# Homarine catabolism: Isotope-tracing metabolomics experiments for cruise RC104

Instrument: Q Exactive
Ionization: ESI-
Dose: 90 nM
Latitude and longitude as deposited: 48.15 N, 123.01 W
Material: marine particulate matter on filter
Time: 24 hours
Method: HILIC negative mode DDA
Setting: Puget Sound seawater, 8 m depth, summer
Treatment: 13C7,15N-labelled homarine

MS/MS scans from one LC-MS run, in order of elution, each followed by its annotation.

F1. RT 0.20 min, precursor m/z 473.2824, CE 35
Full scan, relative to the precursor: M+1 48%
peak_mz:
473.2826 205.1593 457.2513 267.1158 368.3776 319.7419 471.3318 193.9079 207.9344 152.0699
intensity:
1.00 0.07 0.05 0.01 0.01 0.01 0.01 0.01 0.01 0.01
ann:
[C28H42O4P- precursor] [C14H21O-] [C27H38O4P-] [C14H20O3P-] - - - - - -
Annotation: C28H42O4P-; most likely C28H43O4P as [M-H]-. No structure assigned.
Chance of each structure for C28H43O4P [M-H]-: bis(2,4-ditert-butylphenyl) hydrogen phosphate, CC(C)(C)c1ccc(OP(=O)(O)Oc2ccc(C(C)(C)C)cc2C(C)(C)C)c(C(C)(C)C)c1: 0.44; bis(3,5-ditert-butyl-4-hydroxyphenyl)phosphinic acid, CC(C)(C)c1cc(P(=O)(O)c2cc(C(C)(C)C)c(O)c(C(C)(C)C)c2)cc(C(C)(C)C)c1O: 0.11; bis(3,5-ditert-butylphenyl) hydrogen phosphate, CC(C)(C)c1cc(OP(=O)(O)Oc2cc(C(C)(C)C)cc(C(C)(C)C)c2)cc(C(C)(C)C)c1: 0.04; other: 0.41

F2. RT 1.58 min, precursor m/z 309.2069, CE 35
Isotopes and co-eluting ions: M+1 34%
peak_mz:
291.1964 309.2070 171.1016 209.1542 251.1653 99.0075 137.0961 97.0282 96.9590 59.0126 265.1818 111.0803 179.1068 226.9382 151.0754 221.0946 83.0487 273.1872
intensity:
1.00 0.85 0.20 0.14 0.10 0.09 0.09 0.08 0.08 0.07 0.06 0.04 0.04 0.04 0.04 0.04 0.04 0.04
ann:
[C18H27O3-] [C18H29O4- precursor] - - [C15H23O3-] - - - - - [C16H25O3-] - - - - - - [C18H25O2-]
Annotation: C18H29O4-; most likely C18H30O4 as [M-H]-. No structure assigned. Class: Fatty Acyls.

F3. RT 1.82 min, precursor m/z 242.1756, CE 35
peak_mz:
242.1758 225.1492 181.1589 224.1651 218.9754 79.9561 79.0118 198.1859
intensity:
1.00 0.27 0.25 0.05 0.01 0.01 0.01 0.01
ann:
[C13H24NO3- precursor] [C13H21O3-] - [C13H22NO2-] - - - [C12H24NO-]
Annotation: C13H24NO3-; most likely C13H25NO3 as [M-H]-. No structure assigned. Class: Fatty Acyls.
Chance of each structure for C13H25NO3 [M-H]-: 13-amino-13-oxotridecanoic acid, NC(=O)CCCCCCCCCCCC(=O)O (in silico): 0.20; other: 0.80

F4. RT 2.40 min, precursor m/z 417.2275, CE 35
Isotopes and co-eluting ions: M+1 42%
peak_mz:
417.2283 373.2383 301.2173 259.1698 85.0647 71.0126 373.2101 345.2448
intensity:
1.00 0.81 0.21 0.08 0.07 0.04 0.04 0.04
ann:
[C24H33O6- precursor] [C23H33O4-] [C20H29O2-] [C17H23O2-] - - - [C22H33O3-]
Annotation: C24H33O6-; most likely C24H34O6 as [M-H]-. No structure assigned.
Chance of each structure for C24H34O6 [M-H]-: CC(C)C1=CC23CCC4C(C)(C(=O)O)CCCC4(C)C2CC1C(C(=O)O)C3C(=O)O: 0.41; CC(C)C1=CC23CCC4C(C)(C(=O)O)CCCC4(C)C2CC1C(OC=O)C3C(=O)O: 0.05; CC(C)C12C=C3C(CC4C(C)(C(=O)O)CCCC4(C)C3CC1)C(C(=O)O)C2C(=O)O: 0.05; CC(C)C1=CC23CCC4C(C)(C(=O)O)CCCC4(C)C2CC1C(OC=O)C3OC=O: 0.03; other: 0.46

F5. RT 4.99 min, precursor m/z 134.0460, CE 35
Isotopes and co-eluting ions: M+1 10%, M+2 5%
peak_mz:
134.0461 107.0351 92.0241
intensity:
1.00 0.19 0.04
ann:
[C4H8NO4- precursor] [C3H7O4-] -
Annotation: Ion formula C4H8NO4-; adduct and structure open. May be an in-source fragment.

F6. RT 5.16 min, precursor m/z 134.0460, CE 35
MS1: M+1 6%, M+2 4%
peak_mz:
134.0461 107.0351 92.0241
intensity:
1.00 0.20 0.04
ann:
[C4H8NO4- precursor] [C3H7O4-] -
Annotation: Ion formula C4H8NO4-; adduct and structure open. May be an in-source fragment.
